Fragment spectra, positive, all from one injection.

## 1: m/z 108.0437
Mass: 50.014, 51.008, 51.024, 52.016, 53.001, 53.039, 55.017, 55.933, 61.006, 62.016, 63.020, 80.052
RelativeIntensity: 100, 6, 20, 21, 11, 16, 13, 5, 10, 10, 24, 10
annotation: -, -, C4H3+ loss of C2H3NO, -, C3HO+ loss of C3H5N, C4H5+ loss of C2HNO, C3H3O+ loss of C3H3N, -, -, -, -, -
-> The ion is C6H6NO+. Confidence 0.97. Eluted at 0.4 min.

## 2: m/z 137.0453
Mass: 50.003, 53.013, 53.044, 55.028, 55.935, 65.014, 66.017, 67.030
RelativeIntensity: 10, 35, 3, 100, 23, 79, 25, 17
annotation: C3N+ loss of C2H5N3O, C2HN2+ loss of C3H4N2O, -, C2H3N2+ loss of C3H2N2O, -, C3HN2+ loss of C2H4N2O, -, C3H3N2+ loss of C2H2N2O
-> Ion C5H5N4O+, likely [M+H]+ of C5H4N4O; structure open. Confidence 0.97. Eluted at 0.5 min.
Structure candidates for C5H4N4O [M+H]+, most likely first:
30% Allopurinol, Oc1ncnc2n[nH]cc12
17% Hypoxanthine, Oc1ncnc2nc[nH]c12
15% 8H-purin-2-ol, Oc1ncc2c(n1)=NCN=2
14% (5-formyl-2H-imidazol-4-yl)cyanamide, N#CNC1=NCN=C1C=O
24% none of these

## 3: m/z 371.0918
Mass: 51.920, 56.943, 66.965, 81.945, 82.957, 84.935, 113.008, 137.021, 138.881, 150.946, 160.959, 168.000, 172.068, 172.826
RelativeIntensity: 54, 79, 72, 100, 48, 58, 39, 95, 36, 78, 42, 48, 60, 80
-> Unassigned. Eluted at 0.9 min.

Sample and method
Organism: Antarctic bacteria
MS platform: Agilent QTOF
Study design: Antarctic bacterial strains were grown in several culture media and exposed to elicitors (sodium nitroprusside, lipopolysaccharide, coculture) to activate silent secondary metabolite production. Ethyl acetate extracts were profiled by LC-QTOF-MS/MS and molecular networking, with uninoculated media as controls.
Medium: M2
Data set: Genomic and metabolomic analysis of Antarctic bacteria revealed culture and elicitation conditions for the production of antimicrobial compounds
